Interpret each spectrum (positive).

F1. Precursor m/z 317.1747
317.1747 -> 100 <C19H25O4+ precursor>
271.1694 -> 44 <C18H23O2+>
299.1645 -> 37 <C19H23O3+>
257.1534 -> 28 <C17H21O2+>
159.1171 -> 22 <C12H15+>
157.1012 -> 19 <C12H13+>
253.1583 -> 17 <C18H21O+>
211.1488 -> 17 <C16H19+>
281.2665 -> 17
119.0859 -> 17 <C9H11+>
107.0860 -> 16 <C8H11+>
225.1633 -> 16 <C17H21+>
145.1013 -> 16 <C11H13+>
239.1435 -> 15 <C17H19O+>
171.1167 -> 15 <C13H15+>
197.1324 -> 15 <C15H17+>
95.0861 -> 14 <C7H11+>
229.1221 -> 13 <C15H17O2+>
81.0707 -> 13 <C6H9+>
185.1335 -> 12 <C14H17+>
281.1537 -> 12 <C19H21O2+>
133.1012 -> 12 <C10H13+>
Call: Ion C19H25O4+, likely [M+H]+ of C19H24O4; structure open. Estimated probability 0.74. tR 545 s.

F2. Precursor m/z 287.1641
287.1653 -> 100 <C18H23O3+ precursor>
269.1548 -> 43 <C18H21O2+>
227.1429 -> 30 <C16H19O+>
241.1589 -> 29 <C17H21O+>
185.1325 -> 21 <C14H17+>
227.1072 -> 18 <C15H15O2+>
241.1223 -> 18 <C16H17O2+>
95.0860 -> 17 <C7H11+>
171.0805 -> 16 <C12H11O+>
157.1012 -> 14 <C12H13+>
201.1271 -> 14 <C14H17O+>
199.1479 -> 13 <C15H19+>
171.1167 -> 13 <C13H15+>
183.1168 -> 12 <C14H15+>
223.1483 -> 11 <C17H19+>
269.1209 -> 11
199.1114 -> 10 <C14H15O+>
107.0858 -> 10 <C8H11+>
159.1166 -> 10 <C12H15+>
109.1015 -> 10 <C8H13+>
121.1013 -> 10 <C9H13+>
187.1119 -> 9 <C13H15O+>
Call: Composition C18H23O3+; not identified further. Estimated probability 1.00. tR 540 s.

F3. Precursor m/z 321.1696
321.1698 -> 100 <C18H25O5+ precursor>
303.1596 -> 74 <C18H23O4+>
257.1544 -> 61 <C17H21O2+>
275.1653 -> 61 <C17H23O3+>
303.1957 -> 57
145.1015 -> 49 <C11H13+>
107.0860 -> 47 <C8H11+>
119.0859 -> 45 <C9H11+>
95.0861 -> 45 <C7H11+>
159.1171 -> 44 <C12H15+>
261.1488 -> 44 <C16H21O3+>
173.1326 -> 42 <C13H17+>
243.1375 -> 41
121.1014 -> 41 <C9H13+>
147.1172 -> 40 <C11H15+>
109.1014 -> 40 <C8H13+>
285.1855 -> 40
201.1274 -> 39 <C14H17O+>
285.1488 -> 38 <C18H21O3+>
171.1165 -> 37 <C13H15+>
215.1427 -> 36 <C15H19O+>
125.0598 -> 34 <C7H9O2+>
Call: Ion C18H25O5+, likely [M+H]+ of C18H24O5; structure open. Estimated probability 0.88. tR 539 s.

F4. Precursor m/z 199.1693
81.0705 -> 100 <C6H9+>
95.0861 -> 65 <C7H11+>
199.1692 -> 61 <C12H23O2+ precursor>
123.1170 -> 44 <C9H15+>
107.0859 -> 39 <C8H11+>
163.1481 -> 39 <C12H19+>
99.0809 -> 36 <C6H11O+>
181.1587 -> 34 <C12H21O+>
93.0704 -> 30 <C7H9+>
121.1015 -> 26 <C9H13+>
83.0862 -> 20 <C6H11+>
135.1170 -> 18 <C10H15+>
109.1014 -> 17 <C8H13+>
79.0548 -> 15 <C6H7+>
85.0654 -> 10 <C5H9O+>
97.0652 -> 9 <C6H9O+>
111.1173 -> 8 <C8H15+>
113.0966 -> 8 <C7H13O+>
97.1016 -> 8 <C7H13+>
89.0602 -> 7
111.0808 -> 7 <C7H11O+>
125.0963 -> 7 <C8H13O+>
Call: Composition C12H23O2+; not identified further. Estimated probability 1.00. tR 534 s.

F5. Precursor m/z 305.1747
305.1751 -> 100 <C18H25O4+ precursor>
287.1646 -> 82 <C18H23O3+>
259.1694 -> 48 <C17H23O2+>
245.1540 -> 31 <C16H21O2+>
159.1171 -> 31 <C12H15+>
171.1167 -> 25 <C13H15+>
241.1587 -> 25 <C17H21O+>
269.1537 -> 24 <C18H21O2+>
145.1012 -> 24 <C11H13+>
157.1013 -> 22 <C12H13+>
287.1285 -> 21
119.0860 -> 19 <C9H11+>
173.1328 -> 19
185.1331 -> 19 <C14H17+>
107.0861 -> 18 <C8H11+>
133.1013 -> 17 <C10H13+>
227.1429 -> 17 <C16H19O+>
213.1638 -> 17
259.1340 -> 17 <C16H19O3+>
199.1483 -> 16
231.1744 -> 16 <C16H23O+>
245.1171 -> 16 <C15H17O3+>
Call: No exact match. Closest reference: parthenolide, C=C1C(=O)OC2C1CCC(C)=CCCC1(C)OC21 ([M+H]+ 249.1485), shifted by +56.0262 (+C3H4O). Ion C18H25O4+, neutral C18H24O4. Treat the relationship as a lead only. tR 529 s.

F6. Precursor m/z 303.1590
303.1595 -> 100 <C18H23O4+ precursor>
285.1490 -> 70 <C18H21O3+>
257.1542 -> 65 <C17H21O2+>
243.1377 -> 52 <C16H19O2+>
285.1853 -> 37
215.1429 -> 35 <C15H19O+>
211.1480 -> 30 <C16H19+>
239.1427 -> 28 <C17H19O+>
197.1323 -> 26 <C15H17+>
242.2383 -> 24
157.1013 -> 21 <C12H13+>
171.1168 -> 20 <C13H15+>
119.0857 -> 19 <C9H11+>
267.1385 -> 18 <C18H19O2+>
229.1590 -> 17 <C16H21O+>
159.1166 -> 16 <C12H15+>
145.1010 -> 16 <C11H13+>
225.1279 -> 16 <C16H17O+>
107.0860 -> 16 <C8H11+>
95.0859 -> 16 <C7H11+>
243.1736 -> 15
185.1326 -> 15 <C14H17+>
Call: Composition C18H23O4+; not identified further. Estimated probability 1.00. tR 530 s.

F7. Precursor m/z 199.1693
109.1016 -> 100 <C8H13+>
85.0654 -> 63 <C5H9O+>
199.1691 -> 56 <C12H23O2+ precursor>
81.0705 -> 35 <C6H9+>
107.0860 -> 32 <C8H11+>
163.1481 -> 29 <C12H19+>
181.1588 -> 29 <C12H21O+>
95.0861 -> 21 <C7H11+>
121.1016 -> 20 <C9H13+>
93.0705 -> 17 <C7H9+>
99.0809 -> 16 <C6H11O+>
123.1170 -> 13 <C9H15+>
97.1016 -> 12 <C7H13+>
83.0862 -> 11 <C6H11+>
79.0548 -> 8 <C6H7+>
135.1174 -> 8 <C10H15+>
75.0448 -> 8 <C3H7O2+>
113.0964 -> 6 <C7H13O+>
111.0810 -> 6 <C7H11O+>
158.1544 -> 6
125.0959 -> 6 <C8H13O+>
125.0026 -> 5
Call: Composition C12H23O2+; not identified further. Estimated probability 1.00. tR 541 s.

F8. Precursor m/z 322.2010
305.1747 -> 100 <C18H25O4+>
259.1693 -> 82 <C17H23O2+>
287.1642 -> 72 <C18H23O3+>
179.0703 -> 36 <C10H11O3+>
140.0376 -> 28
241.1584 -> 24 <C17H21O+>
245.1538 -> 24 <C16H21O2+>
269.1536 -> 19 <C18H21O2+>
322.2019 -> 19 <C18H28NO4+ precursor>
159.1174 -> 19 <C12H15+>
225.0908 -> 17
107.0857 -> 14 <C8H11+>
185.1327 -> 14 <C14H17+>
199.1488 -> 13 <C15H19+>
171.1174 -> 12 <C13H15+>
157.1017 -> 11 <C12H13+>
215.1801 -> 11 <C16H23+>
119.0860 -> 11 <C9H11+>
305.1400 -> 10
173.1331 -> 10 <C13H17+>
121.1018 -> 10 <C9H13+>
251.1657 -> 10 <C15H23O3+>
Call: Ion C18H28NO4+, likely [M+NH4]+ of C18H24O4; structure open. Estimated probability 0.95. tR 544 s.
Possible structures for C18H24O4 [M+NH4]+ (probability): C=C1CCC(C2CC(=O)OC2=O)C(=O)CCC2C1CC2(C)C (0.11); CC(C)=C1C(=O)OC2CCC3C(=C(C)C)C(=O)OC3CCC12 (0.04); other (0.85)

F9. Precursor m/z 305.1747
305.1746 -> 100 <C18H25O4+ precursor>
287.1647 -> 62 <C18H23O3+>
259.1695 -> 37 <C17H23O2+>
245.1539 -> 29 <C16H21O2+>
159.1169 -> 23 <C12H15+>
145.1012 -> 21 <C11H13+>
157.1011 -> 21 <C12H13+>
241.1588 -> 20 <C17H21O+>
171.1169 -> 19 <C13H15+>
269.1539 -> 19 <C18H21O2+>
199.1487 -> 18
133.1012 -> 18 <C10H13+>
119.0860 -> 17 <C9H11+>
227.1436 -> 17 <C16H19O+>
203.1070 -> 16 <C13H15O2+>
259.1333 -> 16 <C16H19O3+>
173.1322 -> 16
185.1326 -> 15 <C14H17+>
245.1177 -> 15 <C15H17O3+>
109.0654 -> 14 <C7H9O+>
205.1224 -> 13
213.1640 -> 13
Call: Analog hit: parthenolide | C=C1C(=O)OC2C1CCC(C)=CCCC1(C)OC21 | [M+H]+ | delta +56.0262 | +C3H4O. That gives C18H24O4 ([M+H]+). The scaffold is a hypothesis. tR 537 s.

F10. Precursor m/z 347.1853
347.1850 -> 100 <C20H27O5+ precursor>
329.1749 -> 55 <C20H25O4+>
301.1802 -> 37 <C19H25O3+>
283.1692 -> 34 <C19H23O2+>
311.1636 -> 32
157.1010 -> 27 <C12H13+>
159.1171 -> 26 <C12H15+>
269.1538 -> 23 <C18H21O2+>
227.1428 -> 22 <C16H19O+>
241.1580 -> 21
171.1167 -> 21 <C13H15+>
287.1654 -> 21 <C18H23O3+>
185.1331 -> 20 <C14H17+>
95.0862 -> 20 <C7H11+>
119.0860 -> 18 <C9H11+>
223.1480 -> 18 <C17H19+>
107.0860 -> 18 <C8H11+>
173.0965 -> 18 <C12H13O+>
213.1273 -> 17 <C15H17O+>
255.1375 -> 17
133.1015 -> 17 <C10H13+>
199.1121 -> 16 <C14H15O+>
Call: Composition C20H27O5+; not identified further. Estimated probability 1.00. tR 537 s.

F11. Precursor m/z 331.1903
331.1907 -> 100 <C20H27O4+ precursor>
313.1803 -> 48 <C20H25O3+>
109.1016 -> 42 <C8H13+>
111.1173 -> 37 <C8H15+>
159.0804 -> 37 <C11H11O+>
285.1854 -> 27 <C19H25O2+>
269.1896 -> 21
185.0963 -> 21 <C13H13O+>
203.0705 -> 18 <C12H11O3+>
225.1634 -> 16 <C17H21+>
313.1439 -> 16
157.1017 -> 16 <C12H13+>
267.1740 -> 16 <C19H23O+>
271.1690 -> 16 <C18H23O2+>
295.1697 -> 15 <C20H23O2+>
211.1122 -> 14 <C15H15O+>
229.1222 -> 13 <C15H17O2+>
169.1012 -> 13 <C13H13+>
173.0963 -> 13 <C12H13O+>
175.0969 -> 12 <C8H15O4+>
145.1012 -> 12 <C11H13+>
285.1497 -> 12 <C18H21O3+>
Call: Composition C20H27O4+; not identified further. Estimated probability 1.00. tR 535 s.

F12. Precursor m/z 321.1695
321.1685 -> 100 <C18H25O5+ precursor>
303.1591 -> 41 <C18H23O4+>
257.1542 -> 29 <C17H21O2+>
275.1646 -> 29 <C17H23O3+>
303.1960 -> 28
261.1487 -> 26 <C16H21O3+>
243.1376 -> 23 <C16H19O2+>
159.1170 -> 22 <C12H15+>
304.1627 -> 21
173.1327 -> 20 <C13H17+>
119.0858 -> 20 <C9H11+>
121.1017 -> 20 <C9H13+>
187.1117 -> 19 <C13H15O+>
145.1015 -> 19 <C11H13+>
133.1009 -> 19 <C10H13+>
215.1425 -> 18 <C15H19O+>
285.1489 -> 18 <C18H21O3+>
107.0858 -> 18 <C8H11+>
95.0859 -> 18 <C7H11+>
157.1011 -> 17 <C12H13+>
175.1113 -> 17 <C12H15O+>
173.0966 -> 17 <C12H13O+>
Call: Ion C18H25O5+, likely [M+H]+ of C18H24O5; structure open. Estimated probability 0.89. tR 528 s.

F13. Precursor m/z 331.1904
331.1903 -> 100 <C20H27O4+ precursor>
313.1800 -> 41 <C20H25O3+>
295.2268 -> 40
285.1851 -> 32 <C19H25O2+>
277.2164 -> 24
95.0861 -> 24 <C7H11+>
121.1015 -> 24 <C9H13+>
133.1014 -> 17 <C10H13+>
93.0705 -> 17 <C7H9+>
107.0861 -> 16 <C8H11+>
271.1691 -> 16 <C18H23O2+>
81.0705 -> 15 <C6H9+>
313.1436 -> 15
119.0859 -> 15 <C9H11+>
267.1738 -> 15
147.1171 -> 14 <C11H15+>
295.1693 -> 14 <C20H23O2+>
171.1170 -> 13 <C13H15+>
157.1012 -> 13 <C12H13+>
139.1118 -> 12 <C9H15O+>
285.1491 -> 12 <C18H21O3+>
225.1279 -> 12 <C16H17O+>
Call: Composition C20H27O4+; not identified further. Estimated probability 1.00. tR 541 s.

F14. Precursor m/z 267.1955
249.1851 -> 100 <C16H25O2+>
267.1957 -> 65 <C16H27O3+ precursor>
95.0497 -> 42 <C6H7O+>
107.0860 -> 22 <C8H11+>
95.0861 -> 22 <C7H11+>
93.0705 -> 21 <C7H9+>
81.0705 -> 21 <C6H9+>
97.0654 -> 19 <C6H9O+>
207.1742 -> 16 <C14H23O+>
121.1016 -> 16 <C9H13+>
133.1013 -> 14 <C10H13+>
105.0704 -> 14 <C8H9+>
109.1016 -> 13 <C8H13+>
147.1172 -> 12 <C11H15+>
119.0858 -> 12 <C9H11+>
131.0857 -> 11 <C10H11+>
135.1171 -> 10 <C10H15+>
79.0549 -> 9 <C6H7+>
173.1324 -> 9 <C13H17+>
145.1016 -> 9 <C11H13+>
123.0808 -> 8 <C8H11O+>
109.0652 -> 8 <C7H9O+>
Call: Composition C16H27O3+; not identified further. Estimated probability 1.00. tR 545 s.

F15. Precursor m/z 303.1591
303.1594 -> 100 <C18H23O4+ precursor>
257.1540 -> 62 <C17H21O2+>
285.1489 -> 55 <C18H21O3+>
243.1381 -> 40 <C16H19O2+>
285.1851 -> 32
239.1434 -> 27 <C17H19O+>
171.1166 -> 26 <C13H15+>
211.1480 -> 22 <C16H19+>
157.1013 -> 22 <C12H13+>
145.1013 -> 21 <C11H13+>
197.1327 -> 21 <C15H17+>
183.1171 -> 18 <C14H15+>
119.0857 -> 18 <C9H11+>
225.1280 -> 17 <C16H17O+>
107.0859 -> 17 <C8H11+>
159.1167 -> 16 <C12H15+>
95.0861 -> 16 <C7H11+>
187.1117 -> 16 <C13H15O+>
133.1013 -> 16 <C10H13+>
199.1476 -> 16 <C15H19+>
121.1015 -> 15 <C9H13+>
235.1689 -> 15
Call: Composition C18H23O4+; not identified further. Estimated probability 1.00. tR 538 s.

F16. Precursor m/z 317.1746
317.1748 -> 100 <C19H25O4+ precursor>
299.1643 -> 54 <C19H23O3+>
271.1695 -> 43 <C18H23O2+>
243.1383 -> 42 <C16H19O2+>
257.1529 -> 23
105.0703 -> 22 <C8H9+>
171.1169 -> 19 <C13H15+>
253.1585 -> 19 <C18H21O+>
157.1013 -> 18 <C12H13+>
211.1482 -> 17 <C16H19+>
197.1324 -> 16 <C15H17+>
119.0860 -> 16 <C9H11+>
145.1015 -> 16 <C11H13+>
281.1539 -> 16 <C19H21O2+>
183.1172 -> 15 <C14H15+>
173.0967 -> 15 <C12H13O+>
299.2006 -> 15
107.0859 -> 15 <C8H11+>
187.1118 -> 14 <C13H15O+>
239.1434 -> 14 <C17H19O+>
185.1326 -> 13 <C14H17+>
121.1013 -> 13 <C9H13+>
Call: Composition C19H25O4+; not identified further. Estimated probability 1.00. tR 533 s.

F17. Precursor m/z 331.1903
331.1904 -> 100 <C20H27O4+ precursor>
313.1799 -> 67 <C20H25O3+>
285.1850 -> 49 <C19H25O2+>
225.1277 -> 25 <C16H17O+>
313.1435 -> 25
285.1484 -> 24 <C18H21O3+>
267.1740 -> 23 <C19H23O+>
145.1014 -> 22 <C11H13+>
295.1693 -> 21 <C20H23O2+>
271.1681 -> 20
159.1167 -> 20 <C12H15+>
229.1219 -> 20 <C15H17O2+>
171.1166 -> 19 <C13H15+>
271.1346 -> 19
225.1635 -> 19 <C17H21+>
119.0857 -> 18 <C9H11+>
107.0860 -> 18 <C8H11+>
215.1070 -> 18 <C14H15O2+>
197.1330 -> 17 <C15H17+>
95.0860 -> 17 <C7H11+>
253.1224 -> 17 <C17H17O2+>
121.1011 -> 17 <C9H13+>
Call: Composition C20H27O4+; not identified further. Estimated probability 1.00. tR 530 s.

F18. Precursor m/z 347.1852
347.1848 -> 100 <C20H27O5+ precursor>
329.1744 -> 53 <C20H25O4+>
301.1801 -> 51 <C19H25O3+>
283.1693 -> 43 <C19H23O2+>
311.1637 -> 30
255.1741 -> 20 <C18H23O+>
269.1538 -> 18 <C18H21O2+>
315.1590 -> 18 <C19H23O4+>
287.1642 -> 18 <C18H23O3+>
199.1118 -> 17 <C14H15O+>
159.1169 -> 17 <C12H15+>
241.1581 -> 16
145.1013 -> 16 <C11H13+>
157.1011 -> 16 <C12H13+>
273.1840 -> 16
107.0856 -> 16 <C8H11+>
119.0859 -> 15 <C9H11+>
95.0860 -> 15 <C7H11+>
227.1437 -> 15 <C16H19O+>
197.1325 -> 15 <C15H17+>
135.0805 -> 15 <C9H11O+>
81.0704 -> 15 <C6H9+>
Call: Composition C20H27O5+; not identified further. Estimated probability 1.00. tR 529 s.

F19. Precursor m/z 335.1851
335.1846 -> 100 <C19H27O5+ precursor>
317.1749 -> 52 <C19H25O4+>
289.1801 -> 32 <C18H25O3+>
271.1696 -> 31 <C18H23O2+>
145.1010 -> 27 <C11H13+>
299.1650 -> 26 <C19H23O3+>
257.1540 -> 26 <C17H21O2+>
133.1015 -> 25 <C10H13+>
318.1793 -> 24
121.1018 -> 23 <C9H13+>
275.1646 -> 22 <C17H23O3+>
317.2118 -> 22
119.0860 -> 21 <C9H11+>
173.1324 -> 21 <C13H17+>
171.1169 -> 21 <C13H15+>
159.1170 -> 20 <C12H15+>
147.1169 -> 20 <C11H15+>
95.0863 -> 20 <C7H11+>
157.1012 -> 20 <C12H13+>
243.1375 -> 19 <C16H19O2+>
225.1278 -> 19 <C16H17O+>
107.0859 -> 18 <C8H11+>
Call: Composition C19H27O5+; not identified further. Estimated probability 0.99. tR 539 s.

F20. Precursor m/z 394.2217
359.1854 -> 100 <C21H27O5+>
377.1966 -> 77 <C21H29O6+>
331.1912 -> 63 <C20H27O4+>
313.1801 -> 52 <C20H25O3+>
299.1649 -> 41 <C19H23O3+>
341.1747 -> 36 <C21H25O4+>
285.1854 -> 33 <C19H25O2+>
377.1574 -> 29
317.1752 -> 28 <C19H25O4+>
345.1692 -> 26
135.0805 -> 24 <C9H11O+>
359.2238 -> 23
95.0863 -> 21 <C7H11+>
145.1015 -> 21 <C11H13+>
281.1547 -> 20 <C19H21O2+>
253.1592 -> 20 <C18H21O+>
271.1696 -> 19 <C18H23O2+>
257.1533 -> 19 <C17H21O2+>
159.1175 -> 19 <C12H15+>
107.0861 -> 18 <C8H11+>
331.1540 -> 18 <C19H23O5+>
121.1016 -> 18 <C9H13+>
Call: Ion C21H32NO6+, likely [M+NH4]+ of C21H28O6; structure open. Estimated probability 0.97. tR 526 s.

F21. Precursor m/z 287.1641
287.1648 -> 100 <C18H23O3+ precursor>
269.1539 -> 46 <C18H21O2+>
241.1586 -> 34 <C17H21O+>
255.1591 -> 30
237.1481 -> 25 <C14H21O3+>
227.1431 -> 24 <C16H19O+>
95.0861 -> 20 <C7H11+>
157.1012 -> 19 <C12H13+>
241.1218 -> 18
171.1168 -> 17 <C13H15+>
107.0859 -> 17 <C8H11+>
159.1169 -> 16 <C12H15+>
185.0963 -> 15 <C13H13O+>
227.1071 -> 15 <C15H15O2+>
213.0907 -> 15 <C14H13O2+>
199.1474 -> 15
121.1015 -> 14 <C9H13+>
181.1585 -> 14
185.1326 -> 14 <C14H17+>
199.1115 -> 14 <C14H15O+>
119.0857 -> 14 <C9H11+>
173.0964 -> 13 <C12H13O+>
Call: Composition C18H23O3+; not identified further. Estimated probability 0.99. tR 527 s.
Possible structures for C18H24O4 [M+H-H2O]+ (probability): CC(C=CC1(O)C(C)=C(C2CC2)C(=O)CC1(C)C)=CC(=O)O (0.10); other (0.90)

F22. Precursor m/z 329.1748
329.1740 -> 100 <C20H25O4+ precursor>
311.1643 -> 29 <C20H23O3+>
283.1695 -> 27 <C19H23O2+>
269.1534 -> 14 <C18H21O2+>
119.0858 -> 14 <C9H11+>
223.1473 -> 13
145.1014 -> 12 <C11H13+>
107.0860 -> 12 <C8H11+>
227.1065 -> 12 <C15H15O2+>
171.1165 -> 11 <C13H15+>
265.1584 -> 11 <C19H21O+>
121.1016 -> 10 <C9H13+>
197.1331 -> 10 <C15H17+>
95.0860 -> 10 <C7H11+>
293.1538 -> 10 <C20H21O2+>
173.0964 -> 10 <C12H13O+>
159.1166 -> 9 <C12H15+>
269.1167 -> 9
157.1012 -> 9 <C12H13+>
195.1169 -> 9 <C15H15+>
183.1169 -> 9 <C14H15+>
93.0703 -> 9 <C7H9+>
Call: Composition C20H25O4+; not identified further. Estimated probability 1.00. tR 530 s.

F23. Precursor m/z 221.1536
147.1169 -> 100 <C11H15+>
221.1533 -> 96 <C14H21O2+ precursor>
189.1274 -> 78 <C13H17O+>
163.1118 -> 65 <C11H15O+>
121.1014 -> 53 <C9H13+>
165.0911 -> 47 <C10H13O2+>
123.0807 -> 40 <C8H11O+>
161.0961 -> 25 <C11H13O+>
119.0859 -> 19 <C9H11+>
133.1013 -> 15 <C10H13+>
175.1120 -> 13 <C12H15O+>
161.1326 -> 12 <C12H17+>
105.0704 -> 12 <C8H9+>
203.1063 -> 11
145.1008 -> 8 <C11H13+>
131.0853 -> 8 <C10H11+>
93.0702 -> 8 <C7H9+>
107.0856 -> 8 <C8H11+>
175.1477 -> 8 <C13H19+>
147.0801 -> 8 <C10H11O+>
203.1431 -> 8 <C14H19O+>
95.0494 -> 7 <C6H7O+>
Call: Composition C14H21O2+; not identified further. Estimated probability 1.00. tR 537 s.

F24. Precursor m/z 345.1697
345.1693 -> 100 <C20H25O5+ precursor>
327.1593 -> 32 <C20H23O4+>
327.1964 -> 30
299.1650 -> 28 <C19H23O3+>
157.1013 -> 22 <C12H13+>
285.1495 -> 19 <C18H21O3+>
267.1375 -> 17
225.1281 -> 17 <C16H17O+>
159.1170 -> 17 <C12H15+>
183.1167 -> 16 <C14H15+>
239.1439 -> 15 <C17H19O+>
197.1315 -> 15
121.1016 -> 14 <C9H13+>
211.1486 -> 14 <C16H19+>
299.2004 -> 14
211.1124 -> 14 <C15H15O+>
105.0705 -> 13 <C8H9+>
281.1545 -> 13 <C19H21O2+>
123.0811 -> 13 <C8H11O+>
225.1642 -> 12 <C17H21+>
107.0863 -> 12 <C8H11+>
119.0861 -> 12 <C9H11+>
Call: Composition C20H25O5+; not identified further. Estimated probability 1.00. tR 540 s.

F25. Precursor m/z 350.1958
333.1694 -> 100 <C19H25O5+>
315.1589 -> 66 <C19H23O4+>
350.1985 -> 47 <C19H28NO5+ precursor>
333.2066 -> 41
287.1642 -> 40 <C18H23O3+>
315.1957 -> 32
121.1014 -> 26 <C9H13+>
119.0857 -> 24 <C9H11+>
269.1536 -> 18 <C18H21O2+>
249.1116 -> 15
171.1170 -> 15 <C13H15+>
287.2004 -> 15
297.1486 -> 14 <C19H21O3+>
120.0815 -> 14
271.1693 -> 14 <C18H23O2+>
203.1428 -> 14 <C14H19O+>
227.1436 -> 13 <C16H19O+>
231.1388 -> 13 <C15H19O2+>
145.1011 -> 13 <C11H13+>
107.0860 -> 13 <C8H11+>
241.1231 -> 13 <C16H17O2+>
159.1166 -> 12 <C12H15+>
Call: Ion C19H28NO5+, likely [M+NH4]+ of C19H24O5; structure open. Estimated probability 0.99. tR 529 s.

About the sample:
Source given for the study: environmental samples
MS platform: Q Exactive
Preparation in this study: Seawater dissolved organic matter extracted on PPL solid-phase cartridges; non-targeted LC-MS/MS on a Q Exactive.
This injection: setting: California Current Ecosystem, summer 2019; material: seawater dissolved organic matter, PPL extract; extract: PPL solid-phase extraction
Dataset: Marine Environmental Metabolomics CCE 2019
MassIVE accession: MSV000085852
